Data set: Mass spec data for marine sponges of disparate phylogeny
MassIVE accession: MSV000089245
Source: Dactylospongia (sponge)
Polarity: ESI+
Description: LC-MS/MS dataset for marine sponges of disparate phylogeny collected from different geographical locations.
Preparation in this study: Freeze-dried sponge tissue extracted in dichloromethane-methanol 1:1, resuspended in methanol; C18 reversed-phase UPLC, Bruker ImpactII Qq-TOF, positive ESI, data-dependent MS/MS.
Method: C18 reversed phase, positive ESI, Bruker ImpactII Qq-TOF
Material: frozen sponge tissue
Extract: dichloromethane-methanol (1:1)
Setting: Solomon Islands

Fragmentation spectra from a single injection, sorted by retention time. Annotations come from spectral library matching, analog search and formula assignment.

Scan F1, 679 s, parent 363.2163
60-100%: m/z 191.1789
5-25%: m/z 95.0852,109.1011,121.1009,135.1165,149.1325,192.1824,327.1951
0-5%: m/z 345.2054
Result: C21H31O5+; most likely C21H30O5 as [M+H]+. No structure assigned. Estimated probability 0.94.
Peak assignments: 345.2054 C21H29O4+ loss of H2O; 327.1951 C21H27O3+ loss of 2 H2O; 149.1325 C11H17+; 109.1011 C8H13+; 95.0852 C7H11+

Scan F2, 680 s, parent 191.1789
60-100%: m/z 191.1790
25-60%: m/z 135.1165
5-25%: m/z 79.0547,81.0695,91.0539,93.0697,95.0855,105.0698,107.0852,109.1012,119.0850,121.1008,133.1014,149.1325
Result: Composition C14H23+; not identified further. Estimated probability 1.00. Co-elutes with F1, which gives this ion as a fragment: possibly formed in the source.
Peak assignments: 149.1325 C11H17+ loss of C3H6; 133.1014 C10H13+ loss of C4H10; 119.0850 C9H11+ loss of C5H12; 109.1012 C8H13+ loss of C6H10; 107.0852 C8H11+ loss of C6H12; 105.0698 C8H9+ loss of C6H14; 95.0855 C7H11+ loss of C7H12; 93.0697 C7H9+ loss of C7H14; 91.0539 C7H7+; 81.0695 C6H9+; 79.0547 C6H7+

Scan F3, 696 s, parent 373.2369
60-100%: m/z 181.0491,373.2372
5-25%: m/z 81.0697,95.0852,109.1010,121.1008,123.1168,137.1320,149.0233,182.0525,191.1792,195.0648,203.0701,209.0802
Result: C23H33O4+; most likely C23H32O4 as [M+H]+. No structure assigned. Estimated probability 0.95.
Peak assignments: 373.2372 precursor; 209.0802 C11H13O4+; 203.0701 C12H11O3+; 195.0648 C10H11O4+; 181.0491 C9H9O4+; 149.0233 C8H5O3+; 137.1320 C10H17+; 123.1168 C9H15+; 109.1010 C8H13+; 95.0852 C7H11+; 81.0697 C6H9+

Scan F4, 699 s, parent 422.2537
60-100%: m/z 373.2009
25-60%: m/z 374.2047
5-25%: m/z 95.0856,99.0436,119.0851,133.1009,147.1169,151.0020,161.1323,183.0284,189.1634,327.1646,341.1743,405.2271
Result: C23H36NO6+; most likely C23H32O6 as [M+NH4]+. No structure assigned. Estimated probability 0.99.
Peak assignments: 405.2271 C23H33O6+ loss of NH3; 373.2009 C22H29O5+ loss of CH7NO; 341.1743 C21H25O4+ loss of C2H11NO2; 189.1634 C14H21+; 183.0284 C8H7O5+; 161.1323 C12H17+; 147.1169 C11H15+; 133.1009 C10H13+; 119.0851 C9H11+; 99.0436 C5H7O2+; 95.0856 C7H11+

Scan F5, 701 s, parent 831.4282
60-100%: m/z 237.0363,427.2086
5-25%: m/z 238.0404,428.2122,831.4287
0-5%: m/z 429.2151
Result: Composition C46H64NaO12+; not identified further. Estimated probability 1.00.
Peak assignments: 831.4287 precursor; 237.0363 C9H10NaO6+

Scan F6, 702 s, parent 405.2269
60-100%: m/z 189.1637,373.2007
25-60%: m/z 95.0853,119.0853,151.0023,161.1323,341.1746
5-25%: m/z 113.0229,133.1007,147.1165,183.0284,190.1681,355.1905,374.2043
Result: C23H33O6+; most likely C23H32O6 as [M+H]+. No structure assigned. Estimated probability 0.96.
Peak assignments: 373.2007 C22H29O5+ loss of CH4O; 355.1905 C22H27O4+ loss of CH6O2; 341.1746 C21H25O4+ loss of C2H8O2; 189.1637 C14H21+; 183.0284 C8H7O5+; 161.1323 C12H17+; 147.1165 C11H15+; 133.1007 C10H13+; 119.0853 C9H11+; 113.0229 C5H5O3+; 95.0853 C7H11+

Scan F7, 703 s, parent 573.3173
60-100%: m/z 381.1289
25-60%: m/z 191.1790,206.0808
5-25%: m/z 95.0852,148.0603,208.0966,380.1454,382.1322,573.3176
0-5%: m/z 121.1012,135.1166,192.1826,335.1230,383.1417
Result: No annotation.

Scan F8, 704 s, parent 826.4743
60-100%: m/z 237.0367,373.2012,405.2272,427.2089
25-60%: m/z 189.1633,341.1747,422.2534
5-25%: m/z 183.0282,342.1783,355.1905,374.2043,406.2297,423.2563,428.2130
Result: Composition C46H68NO12+; not identified further. Another ion of the same compound would help confirm this. Estimated probability 0.95.
Peak assignments: 427.2089 C25H31O6+; 422.2534 C23H36NO6+; 405.2272 C23H33O6+; 373.2012 C22H29O5+; 355.1905 C22H27O4+; 341.1747 C21H25O4+; 189.1633 C14H21+; 183.0282 C8H7O5+

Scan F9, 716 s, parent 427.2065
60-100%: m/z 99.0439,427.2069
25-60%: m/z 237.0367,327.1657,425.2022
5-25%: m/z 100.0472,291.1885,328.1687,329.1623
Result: No annotation.

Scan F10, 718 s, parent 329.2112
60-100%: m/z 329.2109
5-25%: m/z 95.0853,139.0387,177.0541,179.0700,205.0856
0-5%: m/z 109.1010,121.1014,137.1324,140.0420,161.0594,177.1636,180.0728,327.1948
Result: Composition C21H29O3+; not identified further. Estimated probability 0.97.
Peak assignments: 329.2109 precursor; 205.0856 C12H13O3+; 179.0700 C10H11O3+; 177.1636 C13H21+; 177.0541 C10H9O3+; 161.0594 C10H9O2+; 139.0387 C7H7O3+; 137.1324 C10H17+; 109.1010 C8H13+; 95.0853 C7H11+

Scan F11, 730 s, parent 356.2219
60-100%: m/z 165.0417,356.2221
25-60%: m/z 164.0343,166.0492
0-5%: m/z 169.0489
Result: Composition C22H30NO3+; not identified further. Estimated probability 0.99.
Peak assignments: 356.2221 precursor; 166.0492 C8H8NO3+; 164.0343 C8H6NO3+

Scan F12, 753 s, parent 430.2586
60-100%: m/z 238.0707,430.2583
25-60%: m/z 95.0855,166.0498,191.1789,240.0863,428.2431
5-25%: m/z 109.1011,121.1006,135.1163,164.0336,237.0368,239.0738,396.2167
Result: C25H36NO5+; most likely C25H35NO5 as [M+H]+. No structure assigned. Estimated probability 0.97.
Structure candidates for C25H35NO5 [M+H]+, most likely first: CC1=CCCC2C1(C)CCC(C)C2(C)CC1=C(O)C(=O)C=C(NCC(C)C(=O)O)C1=O (in silico): 12%; other: 88%
Peak assignments: 430.2583 precursor; 396.2167 C24H30NO4+ loss of CH6O; 240.0863 C11H14NO5+; 238.0707 C11H12NO5+; 166.0498 C8H8NO3+; 164.0336 C8H6NO3+; 109.1011 C8H13+; 95.0855 C7H11+

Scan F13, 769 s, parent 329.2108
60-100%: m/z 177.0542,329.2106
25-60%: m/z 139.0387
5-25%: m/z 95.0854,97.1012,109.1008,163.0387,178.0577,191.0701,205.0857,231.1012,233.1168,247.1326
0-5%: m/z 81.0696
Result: Composition C21H29O3+; not identified further. Estimated probability 0.98.
Peak assignments: 329.2106 precursor; 247.1326 C15H19O3+ loss of C6H10; 233.1168 C14H17O3+ loss of C7H12; 231.1012 C14H15O3+ loss of C7H14; 205.0857 C12H13O3+; 191.0701 C11H11O3+; 177.0542 C10H9O3+; 163.0387 C9H7O3+; 139.0387 C7H7O3+; 109.1008 C8H13+; 97.1012 C7H13+; 95.0854 C7H11+; 81.0696 C6H9+

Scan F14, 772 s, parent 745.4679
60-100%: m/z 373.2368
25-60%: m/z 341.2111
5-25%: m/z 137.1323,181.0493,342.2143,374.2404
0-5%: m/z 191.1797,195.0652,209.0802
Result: Composition C46H65O8+; not identified further. Estimated probability 0.98.
Peak assignments: 373.2368 C23H33O4+; 341.2111 C22H29O3+; 209.0802 C11H13O4+; 195.0652 C10H11O4+; 181.0493 C9H9O4+; 137.1323 C10H17+

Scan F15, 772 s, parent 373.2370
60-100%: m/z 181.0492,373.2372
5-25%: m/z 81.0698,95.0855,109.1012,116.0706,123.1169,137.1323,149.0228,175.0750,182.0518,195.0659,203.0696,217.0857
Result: C23H33O4+; most likely C23H32O4 as [M+H]+. No structure assigned. Estimated probability 0.96.
Peak assignments: 373.2372 precursor; 217.0857 C13H13O3+; 203.0696 C12H11O3+; 195.0659 C10H11O4+; 181.0492 C9H9O4+; 175.0750 C11H11O2+; 149.0228 C8H5O3+; 137.1323 C10H17+; 123.1169 C9H15+; 109.1012 C8H13+; 95.0855 C7H11+; 81.0698 C6H9+

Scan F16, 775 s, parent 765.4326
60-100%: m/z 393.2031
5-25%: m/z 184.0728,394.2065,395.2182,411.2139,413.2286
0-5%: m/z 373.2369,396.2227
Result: No annotation.

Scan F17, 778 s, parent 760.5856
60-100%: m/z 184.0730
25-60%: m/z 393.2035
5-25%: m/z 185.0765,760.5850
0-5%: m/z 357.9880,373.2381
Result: [M+H]+ of PC 34:1, C42H82NO8P (rule-based lipid annotation).
Peak assignments: 760.5850 precursor; 373.2381 C23H33O4+; 184.0730 C5H15NO4P+

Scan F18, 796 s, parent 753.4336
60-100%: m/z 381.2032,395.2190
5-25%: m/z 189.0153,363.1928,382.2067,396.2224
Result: Unassigned.

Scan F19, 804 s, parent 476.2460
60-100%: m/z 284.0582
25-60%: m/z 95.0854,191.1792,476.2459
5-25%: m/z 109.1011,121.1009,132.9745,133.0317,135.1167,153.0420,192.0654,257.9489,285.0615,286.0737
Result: C26H38NO5S+; most likely C26H37NO5S as [M+H]+. No structure assigned. Estimated probability 0.98.
Structure candidates for C26H37NO5S [M+H]+, most likely first: CSCCC(NC1=CC(=O)C(O)=C(CC2(C)C(C)CCC3(C)C(C)=CCCC32)C1=O)C(=O)O (in silico): 23%; other: 77%
Peak assignments: 476.2459 precursor; 286.0737 C12H16NO5S+; 284.0582 C12H14NO5S+; 192.0654 C10H10NO3+; 133.0317 C5H9O2S+; 109.1011 C8H13+; 95.0854 C7H11+

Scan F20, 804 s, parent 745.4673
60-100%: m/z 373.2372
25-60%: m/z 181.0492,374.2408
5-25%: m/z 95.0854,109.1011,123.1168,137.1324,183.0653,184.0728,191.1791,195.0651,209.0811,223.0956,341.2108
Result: Composition C46H65O8+; not identified further. Estimated probability 0.98.
Peak assignments: 373.2372 C23H33O4+; 341.2108 C22H29O3+; 223.0956 C12H15O4+; 209.0811 C11H13O4+; 195.0651 C10H11O4+; 183.0653 C9H11O4+; 181.0492 C9H9O4+; 137.1324 C10H17+; 123.1168 C9H15+; 109.1011 C8H13+; 95.0854 C7H11+

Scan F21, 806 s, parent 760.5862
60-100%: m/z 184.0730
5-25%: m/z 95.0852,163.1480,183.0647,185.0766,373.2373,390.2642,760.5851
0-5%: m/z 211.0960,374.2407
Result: Fragments are those of a phosphatidylcholine. Mass fits PC 34:1, C42H82NO8P, as [M+H]+.
Peak assignments: 760.5851 precursor; 390.2642 C23H36NO4+; 211.0960 C11H15O4+; 184.0730 C5H15NO4P+; 183.0647 C9H11O4+; 163.1480 C12H19+; 95.0852 C7H11+

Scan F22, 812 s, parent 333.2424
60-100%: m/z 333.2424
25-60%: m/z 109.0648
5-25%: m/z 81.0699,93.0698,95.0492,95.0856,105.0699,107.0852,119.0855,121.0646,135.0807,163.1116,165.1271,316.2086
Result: C21H33O3+; most likely C21H32O3 as [M+H]+. No structure assigned. Estimated probability 0.72.
Peak assignments: 333.2424 precursor; 165.1271 C11H17O+; 163.1116 C11H15O+; 135.0807 C9H11O+; 121.0646 C8H9O+; 119.0855 C9H11+; 109.0648 C7H9O+; 107.0852 C8H11+; 105.0699 C8H9+; 95.0856 C7H11+; 95.0492 C6H7O+; 93.0698 C7H9+; 81.0699 C6H9+

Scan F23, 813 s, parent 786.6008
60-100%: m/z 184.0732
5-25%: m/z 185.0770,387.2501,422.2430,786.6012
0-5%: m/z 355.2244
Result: Fragments are those of a phosphatidylcholine. Mass fits PC 36:2, C44H84NO8P, as [M+H]+.
Peak assignments: 786.6012 precursor; 422.2430 C23H37NO4P+; 184.0732 C5H15NO4P+

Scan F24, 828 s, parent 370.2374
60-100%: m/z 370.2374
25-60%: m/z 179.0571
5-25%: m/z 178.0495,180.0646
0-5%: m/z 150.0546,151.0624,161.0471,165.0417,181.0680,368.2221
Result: C23H32NO3+; most likely C23H31NO3 as [M+H]+. No structure assigned. Estimated probability 0.98.
Peak assignments: 370.2374 precursor; 180.0646 C9H10NO3+; 178.0495 C9H8NO3+; 150.0546 C8H8NO2+

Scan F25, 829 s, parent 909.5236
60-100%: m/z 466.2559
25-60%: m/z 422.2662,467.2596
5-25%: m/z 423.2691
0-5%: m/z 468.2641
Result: Not annotated.

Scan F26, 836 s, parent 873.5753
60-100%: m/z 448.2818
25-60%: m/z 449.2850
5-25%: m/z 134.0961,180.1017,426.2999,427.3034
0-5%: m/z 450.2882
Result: Composition C54H78N2NaO6+; not identified further. Estimated probability 0.94.
Peak assignments: 180.1017 C10H14NO2+; 134.0961 C9H12N+

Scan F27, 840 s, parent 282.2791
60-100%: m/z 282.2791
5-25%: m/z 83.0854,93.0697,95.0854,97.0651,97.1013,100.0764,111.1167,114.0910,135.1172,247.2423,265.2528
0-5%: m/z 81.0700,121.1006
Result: Level 3: C18H35NO | [M+H]+ | FA 18:1 amide or isomer.
Peak assignments: 282.2791 precursor; 265.2528 C18H33O+ loss of NH3; 247.2423 C18H31+ loss of H2O + NH3; 114.0910 C6H12NO+; 111.1167 C8H15+; 97.1013 C7H13+; 95.0854 C7H11+; 83.0854 C6H11+

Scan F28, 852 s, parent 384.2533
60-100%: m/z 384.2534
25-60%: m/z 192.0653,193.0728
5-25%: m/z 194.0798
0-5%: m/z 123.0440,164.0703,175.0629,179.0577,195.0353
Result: C24H34NO3+; most likely C24H33NO3 as [M+H]+. No structure assigned. Estimated probability 0.91.
Peak assignments: 384.2534 precursor; 194.0798 C10H12NO3+; 192.0653 C10H10NO3+; 164.0703 C9H10NO2+; 123.0440 C7H7O2+

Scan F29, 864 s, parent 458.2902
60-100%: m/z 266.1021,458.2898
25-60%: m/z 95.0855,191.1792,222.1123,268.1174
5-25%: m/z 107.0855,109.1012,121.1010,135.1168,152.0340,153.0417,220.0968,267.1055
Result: C27H40NO5+; most likely C27H39NO5 as [M+H]+. No structure assigned. Estimated probability 0.93.
Structure candidates for C27H39NO5 [M+H]+, most likely first: CC1=CCCC2C1(C)CCC(C)C2(C)CC1=C(O)C(=O)C=C(NC(CC(C)C)C(=O)O)C1=O (in silico): 12%; other: 88%
Peak assignments: 458.2898 precursor; 268.1174 C13H18NO5+; 266.1021 C13H16NO5+; 222.1123 C12H16NO3+; 220.0968 C12H14NO3+; 152.0340 C7H6NO3+; 109.1012 C8H13+; 107.0855 C8H11+; 95.0855 C7H11+

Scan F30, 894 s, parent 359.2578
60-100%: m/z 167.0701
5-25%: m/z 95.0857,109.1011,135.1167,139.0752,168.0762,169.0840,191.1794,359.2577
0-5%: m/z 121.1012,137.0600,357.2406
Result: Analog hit: a known compound | CC(C)=CCCC(C)=CCCC(C)=CCc1c(O)cc(CO)c(C=O)c1O | [M+H-H2O]+ | delta +4.0313 | +H4. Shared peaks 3, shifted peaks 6. That gives C23H35O3+. The scaffold is a hypothesis.
Peak assignments: 359.2577 precursor; 167.0701 C9H11O3+; 139.0752 C8H11O2+; 137.0600 C8H9O2+; 95.0857 C7H11+

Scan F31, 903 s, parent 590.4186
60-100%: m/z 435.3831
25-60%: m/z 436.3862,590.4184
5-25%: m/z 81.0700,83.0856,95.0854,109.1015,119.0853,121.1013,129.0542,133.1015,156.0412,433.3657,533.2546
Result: Composition C31H61NO7P+; not identified further. Class: Glycerophospholipids. Estimated probability 0.96.
Peak assignments: 590.4184 precursor; 435.3831 C28H51O3+; 433.3657 C28H49O3+; 156.0412 C3H11NO4P+; 133.1015 C10H13+; 129.0542 C6H9O3+; 119.0853 C9H11+; 109.1015 C8H13+; 95.0854 C7H11+; 83.0856 C6H11+; 81.0700 C6H9+

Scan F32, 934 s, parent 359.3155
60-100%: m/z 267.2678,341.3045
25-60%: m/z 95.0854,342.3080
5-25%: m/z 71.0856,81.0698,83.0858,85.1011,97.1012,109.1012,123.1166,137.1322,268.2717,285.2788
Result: C21H42O4, [M+H]+: MG 18:0 or an isomer (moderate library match).
Peak assignments: 341.3045 C21H41O3+ loss of H2O; 285.2788 C18H37O2+ loss of C3H6O2; 267.2678 C18H35O+ loss of C3H8O3; 137.1322 C10H17+; 123.1166 C9H15+; 109.1012 C8H13+; 97.1012 C7H13+; 95.0854 C7H11+; 85.1011 C6H13+; 83.0858 C6H11+; 81.0698 C6H9+; 71.0856 C5H11+

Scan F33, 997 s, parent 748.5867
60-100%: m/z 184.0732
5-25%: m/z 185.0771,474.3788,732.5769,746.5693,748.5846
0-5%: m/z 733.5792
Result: Fragments are those of a phosphatidylcholine. Mass fits PC 33:0, C41H82NO8P, as [M+H]+.
Peak assignments: 748.5846 precursor; 184.0732 C5H15NO4P+
